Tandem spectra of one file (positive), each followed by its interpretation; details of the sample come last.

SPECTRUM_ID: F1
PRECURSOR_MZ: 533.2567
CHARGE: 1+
55.019 : 1
57.034 : 1
69.034 : 1
69.071 : 1
79.055 : 1
81.070 : 1
83.050 : 1 C5H7O+
85.029 : 1
91.055 : 1 C7H7+
93.071 : 1 C7H9+
95.050 : 1
95.086 : 1 C7H11+
105.070 : 1 C8H9+
117.070 : 1
151.040 : 1
173.096 : 1
209.132 : 1
275.074 : 1
313.162 : 2 C14H26NaO6+
317.083 : 1
333.077 : 1
335.095 : 3 C11H20NaO10+ (C12H22O2 lost)
401.215 : 1
419.248 : 1
437.259 : 1
441.064 : 1
445.204 : 21 C19H34NaO10+ (C4H8O2 lost)
446.206 : 1
461.260 : 1 C19H41O12+ (C4HNa lost)
479.269 : 1
515.242 : 1
533.256 : 100 C23H42NaO12+ (precursor)
C23H42NaO12+; most likely C23H42O12 as [M+Na]+. No structure assigned. Collision energy 27.5.

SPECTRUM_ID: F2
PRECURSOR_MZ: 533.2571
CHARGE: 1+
57.034 : 1
67.055 : 1
69.034 : 1
81.070 : 1 C6H9+
83.050 : 1
91.055 : 1
93.070 : 1
95.086 : 1
105.071 : 1
107.086 : 1
109.066 : 1
119.086 : 1
155.086 : 1
313.162 : 2 C14H26NaO6+
317.084 : 1 C11H18NaO9+
333.078 : 1
335.095 : 3 C11H20NaO10+ (C12H22O2 lost)
401.214 : 1
437.267 : 1
445.205 : 23 C19H34NaO10+ (C4H8O2 lost)
446.207 : 1
533.257 : 100 C23H42NaO12+ (precursor)
C23H42NaO12+; most likely C23H42O12 as [M+Na]+. No structure assigned. Collision energy 27.5.

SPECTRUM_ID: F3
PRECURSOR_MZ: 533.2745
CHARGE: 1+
69.034 : 65 C4H5O+
69.043 : 14
81.071 : 14 C6H9+
93.070 : 13 C7H9+
99.045 : 13 C5H7O2+
105.070 : 15 C8H9+
109.065 : 32 C7H9O+
119.086 : 15 C9H11+
123.081 : 22 C8H11O+
139.075 : 56 C8H11O2+
143.086 : 19 C11H11+
145.101 : 13 C11H13+
147.081 : 18 C10H11O+
157.101 : 14 C12H13+
159.081 : 16 C11H11O+
159.117 : 14 C12H15+
169.101 : 17 C13H13+
171.117 : 24 C13H15+
181.101 : 13 C14H13+
183.117 : 13 C14H15+
193.102 : 13 C15H13+
195.117 : 14 C15H15+
209.132 : 15 C16H17+
251.143 : 20 C18H19O+
279.140 : 13
281.189 : 37
311.200 : 65 C21H27O2+
325.143 : 14 C20H21O4+
353.211 : 21 C23H29O3+ (C6H12O6 lost)
371.222 : 60 C23H31O4+ (C6H10O5 lost)
403.175 : 40 C22H27O7+ (C7H14O2 lost)
407.222 : 100 C26H31O4+ (C3H10O5 lost)
425.232 : 97 C26H33O5+ (C3H8O4 lost)
437.194 : 17
467.243 : 17 C28H35O6+ (CH6O3 lost)
497.258 : 20
The ion is C29H41O9+. Collision energy 27.5.

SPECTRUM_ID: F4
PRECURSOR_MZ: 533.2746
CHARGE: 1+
81.071 : 10 C6H9+
91.055 : 9 C7H7+
95.050 : 9 C6H7O+
99.044 : 12 C5H7O2+
105.070 : 9 C8H9+
109.065 : 21 C7H9O+
121.065 : 9 C8H9O+
123.081 : 15 C8H11O+
131.086 : 11 C10H11+
137.060 : 11 C8H9O2+
143.085 : 15 C11H11+
145.101 : 9 C11H13+
147.080 : 9 C10H11O+
157.101 : 9 C12H13+
159.081 : 10 C11H11O+
161.096 : 8 C11H13O+
165.091 : 10 C10H13O2+
169.101 : 11 C13H13+
171.117 : 13 C13H15+
181.101 : 10 C14H13+
183.117 : 8 C14H15+
195.117 : 8 C15H15+
207.117 : 10 C16H15+
209.133 : 11 C16H17+
233.132 : 9 C18H17+
235.148 : 8 C18H19+
251.143 : 35 C18H19O+
281.190 : 11 C20H25O+
311.200 : 15
353.211 : 11 C23H29O3+ (C6H12O6 lost)
371.225 : 11
407.222 : 100 C26H31O4+ (C3H10O5 lost)
419.223 : 10 C27H31O4+ (C2H10O5 lost)
425.232 : 70 C26H33O5+ (C3H8O4 lost)
437.234 : 12 C27H33O5+ (C2H8O4 lost)
497.259 : 8
The ion is C29H41O9+. Collision energy 27.5.

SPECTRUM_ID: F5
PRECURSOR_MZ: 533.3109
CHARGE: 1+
67.055 : 19 C5H7+
79.055 : 17 C6H7+
81.071 : 37 C6H9+
91.055 : 30 C7H7+
93.071 : 32 C7H9+
95.086 : 20 C7H11+
105.070 : 23 C8H9+
107.086 : 31 C8H11+
109.029 : 18 C6H5O2+
109.065 : 22 C7H9O+
119.086 : 41 C9H11+
131.086 : 27 C10H11+
133.101 : 44 C10H13+
137.060 : 18 C8H9O2+
143.086 : 28 C11H11+
145.101 : 42 C11H13+
155.085 : 22 C12H11+
157.101 : 34 C12H13+
159.081 : 17 C11H11O+
161.096 : 18 C11H13O+
169.101 : 24 C13H13+
171.117 : 24 C13H15+
181.101 : 18 C14H13+
183.117 : 26 C14H15+
185.133 : 17 C14H17+
187.112 : 31 C13H15O+
197.133 : 21 C15H17+
207.117 : 17 C16H15+
209.133 : 25 C16H17+
221.133 : 20 C17H17+
243.138 : 23 C16H19O2+
295.169 : 19
325.179 : 41
343.190 : 65 C21H27O4+ (C9H18O4 lost)
461.270 : 56 C30H37O4+ (H8O4 lost)
479.280 : 100 C30H39O5+ (3 H2O lost)
C30H45O8+; most likely C30H44O8 as [M+H]+. No structure assigned. Collision energy 27.5.

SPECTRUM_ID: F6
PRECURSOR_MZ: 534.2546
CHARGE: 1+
55.019 : 5 C3H3O+
57.034 : 9 C3H5O+
61.029 : 2
69.034 : 9 C4H5O+
71.014 : 2
73.029 : 10 C3H5O2+
79.055 : 3
85.029 : 16 C4H5O2+
91.055 : 2
97.029 : 8 C5H5O2+
103.055 : 2
105.070 : 23 C8H9+
109.065 : 3
115.039 : 5 C5H7O3+
127.039 : 3
132.057 : 2
133.050 : 7 C5H9O4+
133.065 : 35 C9H9O+
137.060 : 24 C8H9O2+
145.050 : 4 C6H9O4+
150.067 : 48 C9H10O2+•
165.091 : 100 C10H13O2+
166.095 : 3
223.133 : 26 C13H19O3+
408.224 : 7 C18H34NO9+ (C6H6O3 lost)
426.237 : 6
C24H40NO12+; most likely C24H36O12 as [M+NH4]+. No structure assigned. Collision energy 27.5.

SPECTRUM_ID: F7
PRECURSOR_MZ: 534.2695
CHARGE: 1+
69.034 : 85 C4H5O+
91.055 : 5 C7H7+
105.070 : 5 C8H9+
109.065 : 15 C7H9O+
111.081 : 8 C7H11O+
119.086 : 5 C9H11+
139.075 : 100 C8H11O2+
157.101 : 5 C12H13+
173.096 : 6 C12H13O+
184.074 : 12 C9H12O4+•
247.133 : 5 C15H19O3+
263.144 : 5 C19H19O+
281.152 : 10
283.132 : 6
291.137 : 5
301.143 : 7 C18H21O4+
307.169 : 6 C21H23O2+
309.148 : 11
327.160 : 10 C20H23O4+
361.166 : 5 C20H25O6+ (C8H15NO3 lost)
369.169 : 7 C22H25O5+ (C6H15NO4 lost)
375.195 : 9
387.180 : 16 C22H27O6+ (C6H13NO3 lost)
393.206 : 20 C25H29O4+ (C3H11NO5 lost)
403.192 : 7 C26H27O4+ (C2H13NO5 lost)
411.217 : 13 C25H31O5+ (C3H9NO4 lost)
421.201 : 26 C26H29O5+ (C2H11NO4 lost)
439.211 : 67 C26H31O6+ (C2H9NO3 lost)
440.214 : 6
453.228 : 6 C27H33O6+ (CH7NO3 lost)
455.243 : 6 C27H35O6+ (CH5NO3 lost)
457.223 : 33 C26H33O7+ (C2H7NO2 lost)
463.211 : 12 C28H31O6+ (H9NO3 lost)
473.253 : 9
481.222 : 25 C28H33O7+ (2 H2O + NH3 lost)
499.232 : 13 C28H35O8+ (H2O + NH3 lost)
C28H40NO9+; most likely C28H36O9 as [M+NH4]+. No structure assigned. Collision energy 27.5.

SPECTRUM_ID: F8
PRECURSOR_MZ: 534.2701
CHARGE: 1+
69.044 : 38
69.048 : 18
81.071 : 32 C6H9+
91.055 : 21 C7H7+
93.070 : 14 C7H9+
99.045 : 20 C5H7O2+
105.070 : 23 C8H9+
107.086 : 20 C8H11+
109.065 : 42 C7H9O+
119.086 : 16 C9H11+
121.102 : 20 C9H13+
131.086 : 18 C10H11+
132.081 : 21
137.060 : 44 C8H9O2+
143.086 : 27 C11H11+
145.101 : 16 C11H13+
155.086 : 21 C12H11+
157.101 : 23 C12H13+
159.092 : 57
160.095 : 31
167.086 : 15 C13H11+
169.102 : 17 C13H13+
171.117 : 25 C13H15+
183.117 : 17 C14H15+
195.117 : 21 C15H15+
237.128 : 33 C17H17O+
302.159 : 19
355.227 : 37 C23H31O3+ (C5H9NO6 lost)
393.206 : 46 C25H29O4+ (C3H11NO5 lost)
405.206 : 21 C26H29O4+ (C2H11NO5 lost)
421.240 : 42
423.253 : 14 C27H35O4+ (CH5NO5 lost)
439.250 : 100 C27H35O5+ (CH5NO4 lost)
481.257 : 26
499.226 : 30
517.244 : 17 C28H37O9+ (NH3 lost)
The ion is C28H40NO9+. Collision energy 27.5.

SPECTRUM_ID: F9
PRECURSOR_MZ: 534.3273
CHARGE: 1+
55.055 : 10 C4H7+
57.034 : 19 C3H5O+
61.029 : 13 C2H5O2+
67.055 : 18 C5H7+
69.034 : 37 C4H5O+
69.071 : 14 C5H9+
73.029 : 32 C3H5O2+
79.055 : 12 C6H7+
81.071 : 23 C6H9+
85.029 : 100 C4H5O2+
86.097 : 9
91.055 : 13 C7H7+
93.071 : 20 C7H9+
95.086 : 54 C7H11+
97.029 : 50 C5H5O2+
105.070 : 14 C8H9+
107.086 : 23 C8H11+
109.029 : 9 C6H5O2+
109.102 : 34 C8H13+
115.039 : 24 C5H7O3+
119.086 : 12 C9H11+
121.101 : 12 C9H13+
123.117 : 20 C9H15+
127.039 : 34 C6H7O3+
133.049 : 47 C5H9O4+
135.117 : 14 C10H15+
145.050 : 41 C6H9O4+
149.133 : 20 C11H17+
163.061 : 36 C6H11O5+
184.073 : 19 C9H12O4+•
204.183 : 8
205.196 : 40 C15H25+
241.070 : 9 C11H13O6+
259.082 : 11 C11H15O7+
481.295 : 11
517.252 : 12
The ion is C26H48NO10+. Likely class: Prenol lipids. Collision energy 27.5.

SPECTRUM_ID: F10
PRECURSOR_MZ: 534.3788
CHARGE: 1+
55.055 : 29 C4H7+
67.055 : 50 C5H7+
69.071 : 33 C5H9+
79.055 : 38 C6H7+
81.034 : 11 C5H5O+
81.071 : 63 C6H9+
83.086 : 13 C6H11+
91.055 : 35 C7H7+
93.070 : 53 C7H9+
95.086 : 100 C7H11+
97.102 : 13 C7H13+
105.070 : 41 C8H9+
107.086 : 64 C8H11+
109.102 : 35 C8H13+
119.086 : 52 C9H11+
121.101 : 46 C9H13+
123.081 : 15 C8H11O+
123.117 : 18 C9H15+
131.086 : 22 C10H11+
133.101 : 40 C10H13+
143.085 : 11 C11H11+
145.102 : 19 C11H13+
147.080 : 13 C10H11O+
147.117 : 21 C11H15+
157.101 : 18 C12H13+
159.117 : 22 C12H15+
161.133 : 26 C12H17+
163.112 : 12 C11H15O+
171.116 : 12
173.132 : 17 C13H17+
183.118 : 12 C14H15+
185.132 : 17 C14H17+
187.148 : 16 C14H19+
262.254 : 20 C18H32N+
465.338 : 14
483.347 : 54
The ion is C31H52NO6+. Collision energy 27.5.

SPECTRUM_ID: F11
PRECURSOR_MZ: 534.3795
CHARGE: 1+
55.055 : 35 C4H7+
67.055 : 67 C5H7+
69.071 : 33 C5H9+
79.055 : 32 C6H7+
81.071 : 69 C6H9+
83.086 : 22 C6H11+
91.055 : 32 C7H7+
93.071 : 65 C7H9+
95.050 : 27 C6H7O+
95.086 : 100 C7H11+
105.070 : 59 C8H9+
107.086 : 74 C8H11+
109.102 : 62 C8H13+
119.086 : 65 C9H11+
121.101 : 50 C9H13+
123.080 : 15 C8H11O+
123.117 : 15 C9H15+
131.086 : 20 C10H11+
133.102 : 58 C10H13+
135.117 : 26 C10H15+
143.086 : 22 C11H11+
145.101 : 45 C11H13+
147.117 : 26 C11H15+
157.101 : 30 C12H13+
159.117 : 28 C12H15+
161.132 : 22 C12H17+
173.133 : 31 C13H17+
175.113 : 20 C12H15O+
175.148 : 32 C13H19+
185.132 : 16 C14H17+
215.143 : 18 C15H19O+
263.237 : 24 C18H31O+
431.294 : 23 C30H39O2+ (CH13NO4 lost)
449.306 : 36 C30H41O3+ (CH11NO3 lost)
481.331 : 21 C31H45O4+ (2 H2O + NH3 lost)
499.341 : 35
C31H52NO6+; most likely C31H48O6 as [M+NH4]+. No structure assigned. Collision energy 27.5.

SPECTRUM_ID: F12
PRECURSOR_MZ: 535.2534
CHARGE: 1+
69.034 : 9 C4H5O+
81.071 : 9 C6H9+
83.050 : 6 C5H7O+
91.054 : 8 C7H7+
93.070 : 6 C7H9+
95.050 : 6 C6H7O+
95.086 : 8 C7H11+
105.070 : 12 C8H9+
107.086 : 7 C8H11+
109.065 : 10 C7H9O+
117.070 : 7 C9H9+
119.086 : 10 C9H11+
123.081 : 10 C8H11O+
131.086 : 12 C10H11+
133.101 : 7 C10H13+
135.080 : 6 C9H11O+
137.060 : 23 C8H9O2+
143.085 : 9 C11H11+
145.101 : 8 C11H13+
151.076 : 9 C9H11O2+
157.102 : 9 C12H13+
159.117 : 15 C12H15+
161.096 : 7 C11H13O+
173.096 : 7 C12H13O+
175.112 : 10 C12H15O+
183.117 : 6 C14H15+
201.127 : 11 C14H17O+
207.138 : 14 C13H19O2+
333.133 : 8
435.216 : 8 C27H31O5+ (CH8O5 lost)
453.227 : 7 C27H33O6+ (CH6O4 lost)
455.243 : 7 C27H35O6+ (CH4O4 lost)
481.222 : 20 C28H33O7+ (3 H2O lost)
499.233 : 35 C28H35O8+ (2 H2O lost)
517.243 : 100 C28H37O9+ (H2O lost)
518.245 : 8
The ion is C28H39O10+. Collision energy 27.5.

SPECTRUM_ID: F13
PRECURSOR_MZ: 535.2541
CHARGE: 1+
55.055 : 18 C4H7+
69.034 : 13 C4H5O+
69.050 : 11
69.071 : 18 C5H9+
81.071 : 12 C6H9+
83.086 : 15 C6H11+
91.054 : 15 C7H7+
93.070 : 16 C7H9+
95.086 : 13 C7H11+
105.070 : 14 C8H9+
107.086 : 13 C8H11+
109.065 : 23 C7H9O+
111.081 : 42 C7H11O+
119.086 : 15 C9H11+
121.065 : 12 C8H9O+
123.081 : 17 C8H11O+
131.086 : 12 C10H11+
133.102 : 15 C10H13+
135.081 : 17 C9H11O+
137.060 : 21 C8H9O2+
139.076 : 17 C8H11O2+
145.101 : 12 C11H13+
149.096 : 11 C10H13O+
151.039 : 21 C8H7O3+
159.081 : 12 C11H11O+
159.117 : 12 C12H15+
161.096 : 18 C11H13O+
173.097 : 17 C12H13O+
177.091 : 12 C11H13O2+
187.112 : 12 C13H15O+
455.243 : 26 C27H35O6+ (CH4O4 lost)
471.239 : 12 C27H35O7+ (CH2O2 + H2O lost)
481.223 : 18 C28H33O7+ (3 H2O lost)
499.233 : 100 C28H35O8+ (2 H2O lost)
517.244 : 79 C28H37O9+ (H2O lost)
535.256 : 25 C28H39O10+ (precursor)
The ion is C28H39O10+. Collision energy 27.5.

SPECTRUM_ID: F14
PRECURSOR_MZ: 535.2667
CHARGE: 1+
367.188 : 8 C21H28NaO4+ (C9H12O3 lost)
368.189 : 1
397.200 : 1 C22H30NaO5+ (C8H10O2 lost)
455.258 : 1
473.265 : 2
491.277 : 4 C29H40NaO5+ (CO2 lost)
517.257 : 2 C30H38NaO6+ (H2O lost)
535.265 : 100 C30H40NaO7+ (precursor)
C30H40NaO7+; most likely C30H40O7 as [M+Na]+. No structure assigned. Collision energy 27.5.

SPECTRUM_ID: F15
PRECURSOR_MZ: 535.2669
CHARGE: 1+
81.071 : 1 C6H9+
93.070 : 1 C7H9+
95.086 : 1 C7H11+
104.108 : 1
184.073 : 1
251.126 : 1 C12H20NaO4+
299.061 : 1
307.152 : 1 C15H24NaO5+
365.172 : 4 C21H26NaO4+ (C9H14O3 lost)
437.245 : 1
455.256 : 3 C29H36NaO3+ (CH4O4 lost)
461.265 : 1
473.266 : 9 C29H38NaO4+ (CH2O3 lost)
474.271 : 1
491.277 : 3 C29H40NaO5+ (CO2 lost)
499.244 : 2
517.256 : 7 C30H38NaO6+ (H2O lost)
517.327 : 1
518.259 : 1
535.267 : 100 C30H40NaO7+ (precursor)
C30H40NaO7+; most likely C30H40O7 as [M+Na]+. No structure assigned. Collision energy 27.5.
Structure candidates for C30H40O7 [M+Na]+, most likely first: 0.08 CC1(C)OC(=O)C=CC2=CC3=C(CCC21)C1(C)CC(O)C(C2CC4CC2OC(=O)C4(C)O)C1(C)CC3O (in silico); 0.07 caruifolin C, C=C1C(O)C2C3C4C(=C(C)C3C13C1OC(=O)C(C)C1CCC(C)(O)C23)C1OC(=O)C(C)C1CCC4(C)O; 0.85 none of these

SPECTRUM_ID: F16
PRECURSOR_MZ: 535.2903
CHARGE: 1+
69.034 : 10 C4H5O+
81.071 : 18 C6H9+
85.029 : 10 C4H5O2+
91.055 : 10 C7H7+
93.070 : 11 C7H9+
95.050 : 18 C6H7O+
95.086 : 11 C7H11+
97.029 : 13 C5H5O2+
105.070 : 18 C8H9+
107.086 : 10 C8H11+
109.065 : 23 C7H9O+
119.086 : 22 C9H11+
121.029 : 16 C7H5O2+
123.081 : 12 C8H11O+
133.101 : 23 C10H13+
137.059 : 15 C8H9O2+
139.039 : 24 C7H7O3+
140.043 : 10
143.086 : 16 C11H11+
147.080 : 38 C10H11O+
157.101 : 14 C12H13+
161.096 : 26 C11H13O+
169.101 : 13 C13H13+
183.116 : 11 C14H15+
189.091 : 16 C12H13O2+
207.101 : 91 C12H15O3+
209.133 : 10 C16H17+
227.143 : 24 C16H19O+
341.138 : 10
421.237 : 100 C27H33O4+ (C2H10O5 lost)
422.239 : 10
439.249 : 30 C27H35O5+ (C2H8O4 lost)
457.259 : 25 C27H37O6+ (C2H6O3 lost)
481.261 : 16
499.233 : 9
517.243 : 12
C29H43O9+; most likely C29H42O9 as [M+H]+. No structure assigned. Collision energy 27.5.
Structure candidates for C29H42O9 [M+H]+, most likely first: 0.19 20-hydroxylucidenic acid P, CC(=O)OC1C(=O)C2=C(C(O)CC3C2(C)CCC(O)C3(C)C)C2(C)C(=O)CC(C(C)(O)CCC(=O)O)C12C; 0.17 Micrandilactone C, CC1=CC(C(O)C(C)C2CC(O)C3(O)C4CCC5C(C)(C)OC6CC(=O)OC65CC4(O)CCC23C)OC1=O; 0.64 none of these

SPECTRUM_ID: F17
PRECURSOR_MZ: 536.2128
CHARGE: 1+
69.034 : 3
73.047 : 3
79.055 : 3
85.029 : 8 C4H5O2+
91.059 : 4
97.029 : 3
103.055 : 6 C8H7+
131.049 : 19 C9H7O+
135.044 : 100 C8H7O2+
137.060 : 14 C8H9O2+
147.044 : 3
149.060 : 2
163.076 : 9 C10H11O2+
167.056 : 6 C5H11O6+
175.039 : 3
175.075 : 2
203.085 : 3
231.081 : 5 C17H11O+
261.091 : 3
263.107 : 3
283.031 : 2
289.086 : 8 C19H13O3+
291.102 : 3
299.062 : 10 C9H15O11+
303.100 : 4
307.096 : 2
321.112 : 11
339.123 : 46 C20H19O5+ (C6H15NO6 lost)
340.127 : 2
357.133 : 26 C20H21O6+ (C6H13NO5 lost)
415.037 : 2
C26H34NO11+; most likely C26H30O11 as [M+NH4]+. No structure assigned. Likely class: Lignan glycosides. Collision energy 27.5.
Structure candidates for C26H30O11 [M+NH4]+, most likely first: 0.16 COc1cc(CC2C(=O)OCC2Cc2ccc3c(c2)OCO3)ccc1OC1OC(CO)C(O)C(O)C1O (in silico); 0.84 none of these

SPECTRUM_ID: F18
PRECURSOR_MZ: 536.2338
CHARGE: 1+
55.019 : 7 C3H3O+
57.034 : 11 C3H5O+
69.034 : 16 C4H5O+
71.050 : 10 C4H7O+
73.029 : 17 C3H5O2+
79.055 : 5 C6H7+
81.071 : 21 C6H9+
85.029 : 24 C4H5O2+
91.054 : 11 C7H7+
93.070 : 17 C7H9+
97.029 : 28 C5H5O2+
99.045 : 23 C5H7O2+
105.070 : 31 C8H9+
107.086 : 13 C8H11+
109.065 : 5 C7H9O+
111.081 : 12 C7H11O+
115.040 : 9 C5H7O3+
119.086 : 7 C9H11+
123.080 : 9 C8H11O+
127.039 : 6 C6H7O3+
133.050 : 7 C5H9O4+
133.101 : 49 C10H13+
137.060 : 15 C8H9O2+
143.086 : 7 C11H11+
145.049 : 8 C6H9O4+
149.096 : 5 C10H13O+
151.039 : 6 C8H7O3+
161.096 : 52 C11H13O+
163.112 : 10 C11H15O+
167.055 : 6 C5H11O6+
179.107 : 23 C11H15O2+
189.091 : 20 C12H13O2+
207.102 : 15 C12H15O3+
207.138 : 11 C13H19O2+
225.112 : 100 C12H17O4+
299.061 : 9 C9H15O11+
C23H38NO13+; most likely C23H34O13 as [M+NH4]+. No structure assigned. Collision energy 27.5.

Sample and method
Source given for the study: Schisandra chinensis
Instrument: Q Exactive
Title: Reference metabolome of Schisandra chinensis, several tissues, redundant spectra removed
